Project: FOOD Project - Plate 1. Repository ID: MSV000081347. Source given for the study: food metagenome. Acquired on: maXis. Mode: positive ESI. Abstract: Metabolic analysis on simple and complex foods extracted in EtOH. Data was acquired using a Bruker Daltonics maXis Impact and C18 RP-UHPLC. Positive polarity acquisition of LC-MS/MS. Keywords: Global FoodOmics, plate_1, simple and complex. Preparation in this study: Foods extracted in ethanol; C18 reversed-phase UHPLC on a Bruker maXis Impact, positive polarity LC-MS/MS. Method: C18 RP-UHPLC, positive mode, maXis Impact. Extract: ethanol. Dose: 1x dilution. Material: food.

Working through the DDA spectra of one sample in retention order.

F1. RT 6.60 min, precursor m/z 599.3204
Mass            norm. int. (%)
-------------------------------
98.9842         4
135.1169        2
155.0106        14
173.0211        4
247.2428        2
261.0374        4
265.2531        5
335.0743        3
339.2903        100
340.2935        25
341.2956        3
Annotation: C27H52O12P+; most likely C27H51O12P as [M+H]+. No structure assigned. Likely class: Glycerophospholipids.
Peak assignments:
  339.2903 C21H39O3+
  265.2531 C18H33O+
  155.0106 C3H8O5P+
  98.9842 H4O4P+

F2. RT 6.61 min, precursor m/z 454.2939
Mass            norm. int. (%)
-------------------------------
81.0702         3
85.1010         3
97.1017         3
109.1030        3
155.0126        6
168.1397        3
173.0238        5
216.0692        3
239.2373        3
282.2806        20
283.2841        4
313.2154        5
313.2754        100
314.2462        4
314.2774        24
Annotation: lysophosphatidylethanolamine; LPE 16:0; C21H44NO7P; [M+H]+. The spectrum gives chain length, not branching or attachment site.
Peak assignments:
  313.2154 C14H34O5P+ (loss of C7H11NO2)

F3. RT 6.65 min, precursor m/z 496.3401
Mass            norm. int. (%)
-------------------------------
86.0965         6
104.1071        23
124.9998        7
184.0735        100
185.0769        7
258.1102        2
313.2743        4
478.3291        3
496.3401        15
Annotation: lysophosphatidylcholine; LPC 16:0; C24H50NO7P; [M+H]+.
Peak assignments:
  496.3401 precursor
  313.2743 C19H37O3+ (loss of C5H14NO4P)
  184.0735 C5H15NO4P+
  124.9998 C2H6O4P+
  104.1071 C5H14NO+
  86.0965 C5H12N+

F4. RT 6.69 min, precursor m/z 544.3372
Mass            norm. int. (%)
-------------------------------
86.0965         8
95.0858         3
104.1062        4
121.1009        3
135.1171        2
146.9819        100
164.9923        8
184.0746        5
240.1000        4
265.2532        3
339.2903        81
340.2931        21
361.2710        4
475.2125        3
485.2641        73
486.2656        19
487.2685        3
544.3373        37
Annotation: C26H52NNaO7P+; most likely C26H52NO7P as [M+Na]+. No structure assigned. Likely class: Glycerophospholipids.
Peak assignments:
  544.3373 precursor
  485.2641 C23H43NaO7P+ (loss of C3H9N)
  339.2903 C21H39O3+
  164.9923 C2H7NaO5P+
  146.9819 C2H5NaO4P+
  86.0965 C5H12N+

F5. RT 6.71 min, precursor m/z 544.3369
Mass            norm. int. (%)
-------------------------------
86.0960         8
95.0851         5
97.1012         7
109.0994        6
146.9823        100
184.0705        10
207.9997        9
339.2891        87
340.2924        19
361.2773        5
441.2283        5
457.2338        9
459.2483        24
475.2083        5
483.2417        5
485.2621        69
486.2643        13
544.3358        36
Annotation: C26H52NNaO7P+; most likely C26H52NO7P as [M+Na]+. No structure assigned. Likely class: Glycerophospholipids.
Peak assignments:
  544.3358 precursor
  459.2483 C21H41NaO7P+ (loss of C5H11N)
  457.2338 C21H39NaO7P+ (loss of C5H13N)
  339.2891 C21H39O3+
  146.9823 C2H5NaO4P+
  97.1012 C7H13+
  95.0851 C7H11+
  86.0960 C5H12N+

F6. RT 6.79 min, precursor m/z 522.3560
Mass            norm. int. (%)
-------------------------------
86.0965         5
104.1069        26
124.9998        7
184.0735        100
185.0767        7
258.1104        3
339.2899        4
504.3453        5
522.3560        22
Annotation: Lipid: LPC 18:1 (C26H52NO7P, [M+H]+).
Peak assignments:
  522.3560 precursor
  504.3453 C26H51NO6P+ (loss of H2O)
  339.2899 C21H39O3+ (loss of C5H14NO4P)
  184.0735 C5H15NO4P+
  124.9998 C2H6O4P+
  104.1069 C5H14NO+
  86.0965 C5H12N+

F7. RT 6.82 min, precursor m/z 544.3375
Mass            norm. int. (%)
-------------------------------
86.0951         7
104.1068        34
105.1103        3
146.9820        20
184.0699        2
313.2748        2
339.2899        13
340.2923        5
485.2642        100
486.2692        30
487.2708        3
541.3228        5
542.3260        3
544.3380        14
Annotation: C26H52NNaO7P+; most likely C26H52NO7P as [M+Na]+. No structure assigned. Likely class: Glycerophospholipids.
Peak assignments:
  544.3380 precursor
  485.2642 C23H43NaO7P+ (loss of C3H9N)
  339.2899 C21H39O3+
  146.9820 C2H5NaO4P+
  104.1068 C5H14NO+

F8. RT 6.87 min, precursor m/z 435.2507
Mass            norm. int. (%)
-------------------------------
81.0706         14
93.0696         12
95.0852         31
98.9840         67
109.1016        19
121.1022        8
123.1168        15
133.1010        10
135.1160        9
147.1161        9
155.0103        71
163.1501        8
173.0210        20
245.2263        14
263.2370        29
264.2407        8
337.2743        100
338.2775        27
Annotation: C21H40O7P+; most likely C21H39O7P as [M+H]+. No structure assigned. Likely class: Glycerophospholipids.
Peak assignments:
  337.2743 C21H37O3+ (loss of H3PO4)
  263.2370 C18H31O+ (loss of C3H9O6P)
  245.2263 C18H29+ (loss of C3H11O7P)
  173.0210 C3H10O6P+
  155.0103 C3H8O5P+
  147.1161 C11H15+
  135.1160 C10H15+
  133.1010 C10H13+
  123.1168 C9H15+
  121.1022 C9H13+
  109.1016 C8H13+
  98.9840 H4O4P+
  95.0852 C7H11+
  93.0696 C7H9+
  81.0706 C6H9+

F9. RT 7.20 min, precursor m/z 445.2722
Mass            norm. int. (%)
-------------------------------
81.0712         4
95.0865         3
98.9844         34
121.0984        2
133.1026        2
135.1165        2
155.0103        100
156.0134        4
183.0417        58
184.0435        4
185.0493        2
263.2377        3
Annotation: The ion is C23H42O6P+. This ion alone may not settle the call.
Peak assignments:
  183.0417 C5H12O5P+
  155.0103 C3H8O5P+
  98.9844 H4O4P+

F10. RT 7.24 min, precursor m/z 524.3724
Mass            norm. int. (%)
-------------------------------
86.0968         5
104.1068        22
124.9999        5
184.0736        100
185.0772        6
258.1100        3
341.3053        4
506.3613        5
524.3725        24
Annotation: LPC 18:0, C26H54NO7P, [M+H]+; lysophosphatidylcholine by its class-specific fragments.
Peak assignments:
  524.3725 precursor
  506.3613 C26H53NO6P+ (loss of H2O)
  184.0736 C5H15NO4P+
  124.9999 C2H6O4P+
  104.1068 C5H14NO+
  86.0968 C5H12N+

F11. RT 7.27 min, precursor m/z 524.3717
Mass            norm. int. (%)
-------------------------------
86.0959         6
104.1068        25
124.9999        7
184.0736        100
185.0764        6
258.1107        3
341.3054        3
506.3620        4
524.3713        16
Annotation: lysophosphatidylcholine; LPC 18:0; C26H54NO7P; [M+H]+.
Peak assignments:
  524.3713 precursor
  184.0736 C5H15NO4P+
  124.9999 C2H6O4P+
  104.1068 C5H14NO+
  86.0959 C5H12N+

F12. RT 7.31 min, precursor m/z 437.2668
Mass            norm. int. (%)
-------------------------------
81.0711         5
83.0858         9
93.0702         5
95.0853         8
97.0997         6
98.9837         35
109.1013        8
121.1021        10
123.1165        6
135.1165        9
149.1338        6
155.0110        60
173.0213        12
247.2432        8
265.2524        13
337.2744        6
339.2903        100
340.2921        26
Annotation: Tentative: LPA 18:1 (C21H41O7P, [M+H]+).
Peak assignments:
  339.2903 C21H39O3+ (loss of H3PO4)
  265.2524 C18H33O+ (loss of C3H9O6P)
  247.2432 C18H31+ (loss of C3H11O7P)
  173.0213 C3H10O6P+
  155.0110 C3H8O5P+
  135.1165 C10H15+
  123.1165 C9H15+
  121.1021 C9H13+
  109.1013 C8H13+
  98.9837 H4O4P+
  95.0853 C7H11+
  93.0702 C7H9+
  83.0858 C6H11+

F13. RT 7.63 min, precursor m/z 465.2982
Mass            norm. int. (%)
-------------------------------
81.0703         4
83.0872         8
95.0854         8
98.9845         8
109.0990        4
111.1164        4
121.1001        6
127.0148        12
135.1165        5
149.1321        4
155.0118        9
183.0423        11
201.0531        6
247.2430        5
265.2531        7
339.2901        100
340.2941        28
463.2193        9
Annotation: C23H46O7P+; most likely C23H45O7P as [M+H]+. No structure assigned. Likely class: Glycerophospholipids.
Peak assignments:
  339.2901 C21H39O3+ (loss of C2H7O4P)
  265.2531 C18H33O+
  247.2430 C18H31+
  201.0531 C5H14O6P+
  183.0423 C5H12O5P+
  149.1321 C11H17+
  135.1165 C10H15+
  127.0148 C2H8O4P+
  111.1164 C8H15+
  98.9845 H4O4P+
  95.0854 C7H11+
Candidates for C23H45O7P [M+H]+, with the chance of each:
  CCCCCCCCC=CCCCCCCCC(=O)OCC(O)COP(=O)(O)OCC, p=0.48
  CCCCCCCCC=CCCCCCCCC(=O)OCC(O)COP(=O)(OC)OC, p=0.19
  none of these, p=0.33

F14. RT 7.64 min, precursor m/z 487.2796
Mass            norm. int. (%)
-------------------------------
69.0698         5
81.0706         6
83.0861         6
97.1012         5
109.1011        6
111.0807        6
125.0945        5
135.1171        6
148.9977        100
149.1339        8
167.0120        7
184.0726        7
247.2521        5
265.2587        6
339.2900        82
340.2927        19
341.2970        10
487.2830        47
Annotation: C23H45NaO7P+; most likely C23H45O7P as [M+Na]+. No structure assigned. Likely class: Glycerophospholipids.
Peak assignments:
  487.2830 precursor
  339.2900 C21H39O3+ (loss of C2H6NaO4P)
  148.9977 C2H7NaO4P+
  135.1171 C10H15+
  125.0945 C6H14NaO+
  111.0807 C7H11O+
  109.1011 C8H13+
  97.1012 C7H13+
  83.0861 C6H11+
  81.0706 C6H9+
  69.0698 C5H9+
Candidates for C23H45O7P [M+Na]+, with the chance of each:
  CCCCCCCCC=CCCCCCCCC(=O)OCC(O)COP(=O)(O)OCC, p=0.45
  CCCCCCCCC=CCCCCCCCC(=O)OCC(O)COP(=O)(OC)OC, p=0.25
  none of these, p=0.30

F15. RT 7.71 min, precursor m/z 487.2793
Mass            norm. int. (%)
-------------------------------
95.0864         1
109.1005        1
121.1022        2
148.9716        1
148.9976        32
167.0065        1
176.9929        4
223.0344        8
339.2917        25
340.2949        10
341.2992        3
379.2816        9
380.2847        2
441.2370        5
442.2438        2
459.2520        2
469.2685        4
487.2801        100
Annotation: C23H45NaO7P+; most likely C23H45O7P as [M+Na]+. No structure assigned. Likely class: Glycerophospholipids.
Peak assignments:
  487.2801 precursor
  469.2685 C23H43NaO6P+ (loss of H2O)
  441.2370 C21H39NaO6P+ (loss of C2H6O)
  379.2816 C21H40NaO4+ (loss of C2H5O3P)
  223.0344 C5H13NaO6P+
  176.9929 C3H7NaO5P+
  148.9976 C2H7NaO4P+
  121.1022 C9H13+
  95.0864 C7H11+
Candidates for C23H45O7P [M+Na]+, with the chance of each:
  CCCCCCCCC=CCCCCCCCC(=O)OCC(O)COP(=O)(O)OCC, p=0.45
  CCCCCCCCC=CCCCCCCCC(=O)OCC(O)COP(=O)(OC)OC, p=0.25
  none of these, p=0.30

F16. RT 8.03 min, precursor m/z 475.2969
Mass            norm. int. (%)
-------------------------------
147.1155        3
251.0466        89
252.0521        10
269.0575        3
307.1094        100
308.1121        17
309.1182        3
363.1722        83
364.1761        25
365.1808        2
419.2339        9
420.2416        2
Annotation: C28H44O4P+; most likely C28H43O4P as [M+H]+. No structure assigned. Likely class: Organic phosphoric acids and derivatives.
Peak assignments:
  419.2339 C24H36O4P+ (loss of C4H8)
  363.1722 C20H28O4P+ (loss of C8H16)
  307.1094 C16H20O4P+ (loss of C12H24)
  251.0466 C12H12O4P+
Candidates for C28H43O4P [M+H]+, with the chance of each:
  bis(2,4-ditert-butylphenyl) hydrogen phosphate, CC(C)(C)c1ccc(OP(=O)(O)Oc2ccc(C(C)(C)C)cc2C(C)(C)C)c(C(C)(C)C)c1, p=0.30
  bis(2,6-ditert-butylphenyl) hydrogen phosphate, CC(C)(C)c1cccc(C(C)(C)C)c1OP(=O)(O)Oc1c(C(C)(C)C)cccc1C(C)(C)C, p=0.07
  CC(C)(C)CC(C)(C)c1ccc(OP(=O)(O)Oc2ccc(C(C)(C)CC(C)(C)C)cc2)cc1, p=0.04
  bis(3,5-ditert-butylphenyl) hydrogen phosphate, CC(C)(C)c1cc(OP(=O)(O)Oc2cc(C(C)(C)C)cc(C(C)(C)C)c2)cc(C(C)(C)C)c1, p=0.03
  none of these, p=0.56

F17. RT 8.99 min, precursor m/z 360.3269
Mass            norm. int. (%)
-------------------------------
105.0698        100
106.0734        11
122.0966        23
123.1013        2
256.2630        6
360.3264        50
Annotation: C24H42NO+; most likely C24H41NO as [M+H]+. No structure assigned. Likely class: Fatty Acyls.
Peak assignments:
  360.3264 precursor
  256.2630 C16H34NO+ (loss of C8H8)
  122.0966 C8H12N+
  105.0698 C8H9+
Candidates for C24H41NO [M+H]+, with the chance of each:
  C16 0 N-Acyl 2-phenylethylamine, CCCCCCCCCCCCCCCC(=O)NCCc1ccccc1, p=0.30
  none of these, p=0.70

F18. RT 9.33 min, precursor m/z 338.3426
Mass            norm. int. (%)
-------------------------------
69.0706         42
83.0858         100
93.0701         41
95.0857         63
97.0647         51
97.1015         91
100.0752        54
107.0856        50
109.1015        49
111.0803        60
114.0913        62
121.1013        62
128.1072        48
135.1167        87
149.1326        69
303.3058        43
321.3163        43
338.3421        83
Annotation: The ion is C22H44NO+. Likely class: Fatty Acyls.
Peak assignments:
  338.3421 precursor
  321.3163 C22H41O+ (loss of NH3)
  303.3058 C22H39+ (loss of H2O + NH3)
  149.1326 C11H17+ (loss of C11H27NO)
  135.1167 C10H15+
  128.1072 C7H14NO+
  121.1013 C9H13+
  114.0913 C6H12NO+
  111.0803 C7H11O+
  109.1015 C8H13+
  107.0856 C8H11+
  100.0752 C5H10NO+
  97.1015 C7H13+
  97.0647 C6H9O+
  95.0857 C7H11+
  93.0701 C7H9+
  83.0858 C6H11+
  69.0706 C5H9+

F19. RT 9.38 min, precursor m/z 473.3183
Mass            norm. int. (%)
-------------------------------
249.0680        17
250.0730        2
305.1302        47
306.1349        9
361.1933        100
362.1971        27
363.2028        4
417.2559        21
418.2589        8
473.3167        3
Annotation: C29H46O3P+; most likely C29H45O3P as [M+H]+. No structure assigned. Likely class: Benzene and substituted derivatives.
Peak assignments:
  473.3167 precursor
  417.2559 C25H38O3P+ (loss of C4H8)
  361.1933 C21H30O3P+ (loss of C8H16)
  305.1302 C17H22O3P+ (loss of C12H24)
  249.0680 C13H14O3P+
Candidates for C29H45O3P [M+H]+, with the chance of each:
  CC(C)(C)c1ccc(OP(C)(=O)Oc2ccc(C(C)(C)C)cc2C(C)(C)C)c(C(C)(C)C)c1, p=0.25
  bis(2,4-ditert-butylphenyl) methyl phosphite, COP(Oc1ccc(C(C)(C)C)cc1C(C)(C)C)Oc1ccc(C(C)(C)C)cc1C(C)(C)C, p=0.14
  Cc1cc(C(C)(C)C)c(OP(O)Oc2ccc(C(C)(C)C)cc2C(C)(C)C)c(C(C)(C)C)c1, p=0.11
  none of these, p=0.50

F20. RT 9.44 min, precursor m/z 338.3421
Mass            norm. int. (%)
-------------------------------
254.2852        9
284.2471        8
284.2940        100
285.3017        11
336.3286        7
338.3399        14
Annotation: The ion is C22H44NO+.
Peak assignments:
  338.3399 precursor
  284.2940 C18H38NO+ (loss of C4H6)
  254.2852 C17H36N+ (loss of C5H8O)
Candidates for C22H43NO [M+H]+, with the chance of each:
  N-cyclobutyloctadecanamide, CCCCCCCCCCCCCCCCCC(=O)NC1CCC1, p=0.13
  none of these, p=0.87

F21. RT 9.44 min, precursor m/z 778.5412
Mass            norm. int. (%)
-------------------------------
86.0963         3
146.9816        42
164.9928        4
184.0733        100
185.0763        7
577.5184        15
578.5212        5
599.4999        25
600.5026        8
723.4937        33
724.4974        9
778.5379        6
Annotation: C44H77NO8P+; most likely C44H76NO8P as [M+H]+. No structure assigned. Likely class: Glycerophospholipids.
Peak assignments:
  778.5379 precursor
  577.5184 C37H69O4+
  184.0733 C5H15NO4P+

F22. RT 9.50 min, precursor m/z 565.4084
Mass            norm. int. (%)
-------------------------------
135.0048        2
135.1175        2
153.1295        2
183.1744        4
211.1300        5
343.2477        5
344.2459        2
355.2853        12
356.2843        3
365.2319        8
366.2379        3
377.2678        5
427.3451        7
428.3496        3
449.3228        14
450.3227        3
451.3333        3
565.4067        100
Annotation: Unknown.

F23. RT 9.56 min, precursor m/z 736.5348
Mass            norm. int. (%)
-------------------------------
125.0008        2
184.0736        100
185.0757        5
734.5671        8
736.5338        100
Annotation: No confident match or formula.

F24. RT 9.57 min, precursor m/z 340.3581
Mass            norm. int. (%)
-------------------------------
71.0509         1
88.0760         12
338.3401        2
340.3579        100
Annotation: C22H46NO+; most likely C22H45NO as [M+H]+. No structure assigned.
Peak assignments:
  340.3579 precursor
  88.0760 C4H10NO+
Candidates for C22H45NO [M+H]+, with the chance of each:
  N-octadecylbutanamide, CCCCCCCCCCCCCCCCCCNC(=O)CCC, p=0.35
  4-octadecylmorpholine, CCCCCCCCCCCCCCCCCCN1CCOCC1, p=0.04
  Docosanamide, CCCCCCCCCCCCCCCCCCCCCC(N)=O, p=0.04
  2-methyl-N-octadecylpropanamide, CCCCCCCCCCCCCCCCCCNC(=O)C(C)C, p=0.03
  none of these, p=0.54

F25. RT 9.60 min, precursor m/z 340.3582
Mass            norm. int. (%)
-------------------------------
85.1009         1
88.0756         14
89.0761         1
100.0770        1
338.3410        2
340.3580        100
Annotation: The ion is C22H46NO+.
Peak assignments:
  340.3580 precursor
  88.0756 C4H10NO+
  85.1009 C6H13+
Candidates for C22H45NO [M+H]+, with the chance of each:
  Docosanamide, CCCCCCCCCCCCCCCCCCCCCC(N)=O, p=0.24
  4-(16-methylheptadecyl)morpholine, CC(C)CCCCCCCCCCCCCCCN1CCOCC1, p=0.06
  4-octadecylmorpholine, CCCCCCCCCCCCCCCCCCN1CCOCC1, p=0.05
  none of these, p=0.65

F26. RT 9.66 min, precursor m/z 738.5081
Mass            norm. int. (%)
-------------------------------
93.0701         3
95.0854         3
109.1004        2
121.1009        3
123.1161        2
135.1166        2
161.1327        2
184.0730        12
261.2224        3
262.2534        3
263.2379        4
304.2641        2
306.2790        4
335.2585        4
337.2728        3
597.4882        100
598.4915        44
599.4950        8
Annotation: The ion is C41H73NO8P+. Likely class: Glycerophospholipids.
Peak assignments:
  597.4882 C39H65O4+ (loss of C2H8NO4P)
  306.2790 C20H36NO+
  263.2379 C18H31O+
  184.0730 C5H15NO4P+

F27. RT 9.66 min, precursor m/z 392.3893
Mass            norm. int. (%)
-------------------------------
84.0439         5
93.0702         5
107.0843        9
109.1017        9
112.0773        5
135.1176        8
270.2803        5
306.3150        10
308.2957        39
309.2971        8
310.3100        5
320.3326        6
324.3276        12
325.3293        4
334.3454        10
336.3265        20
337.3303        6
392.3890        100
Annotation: Level 4: C26H49NO | [M+H]+.
Peak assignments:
  392.3890 precursor
  336.3265 C22H42NO+ (loss of C4H8)
  324.3276 C21H42NO+ (loss of C5H8)
  320.3326 C22H42N+ (loss of C4H8O)
  310.3100 C20H40NO+ (loss of C6H10)
  308.2957 C20H38NO+ (loss of C6H12)
  306.3150 C21H40N+ (loss of C5H10O)
  270.2803 C17H36NO+ (loss of C9H14)
  135.1176 C10H15+
  109.1017 C8H13+
  93.0702 C7H9+
  84.0439 C4H6NO+

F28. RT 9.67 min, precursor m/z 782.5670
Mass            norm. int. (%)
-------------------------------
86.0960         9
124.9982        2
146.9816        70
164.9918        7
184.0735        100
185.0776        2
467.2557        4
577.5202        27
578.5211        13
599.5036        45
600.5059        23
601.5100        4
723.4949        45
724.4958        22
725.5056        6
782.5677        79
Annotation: The ion is C42H82NNaO8P+.
Peak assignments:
  782.5677 precursor
  723.4949 C39H73NaO8P+ (loss of C3H9N)
  577.5202 C37H69O4+
  164.9918 C2H7NaO5P+
  146.9816 C2H5NaO4P+
  86.0960 C5H12N+

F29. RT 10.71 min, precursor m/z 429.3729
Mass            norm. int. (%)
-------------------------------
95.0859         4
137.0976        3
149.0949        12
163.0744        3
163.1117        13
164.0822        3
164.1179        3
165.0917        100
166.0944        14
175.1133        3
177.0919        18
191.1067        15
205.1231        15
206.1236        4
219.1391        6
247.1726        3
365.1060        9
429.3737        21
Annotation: The ion is C29H49O2+. Likely class: Prenol lipids.
Peak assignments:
  429.3737 precursor
  219.1391 C14H19O2+
  205.1231 C13H17O2+
  191.1067 C12H15O2+
  177.0919 C11H13O2+
  165.0917 C10H13O2+
  163.1117 C11H15O+
  95.0859 C7H11+
Candidates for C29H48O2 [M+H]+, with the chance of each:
  Cc1c(C)c2c(c(C)c1O)CCC(C)(C=CCC(C)CCCC(C)CCCC(C)C)O2, p=0.26
  none of these, p=0.74

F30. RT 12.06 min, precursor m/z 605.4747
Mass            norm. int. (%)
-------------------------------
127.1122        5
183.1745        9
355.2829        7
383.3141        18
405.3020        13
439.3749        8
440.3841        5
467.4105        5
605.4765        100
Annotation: C35H66NaO6+; most likely C35H66O6 as [M+Na]+. No structure assigned.
Peak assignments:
  605.4765 precursor
  467.4105 C29H55O4+ (loss of C6H11NaO2)
  439.3749 C25H52NaO4+ (loss of C10H14O2)
  383.3141 C21H44NaO4+
  355.2829 C19H40NaO4+
  183.1745 C12H23O+
  127.1122 C8H15O+
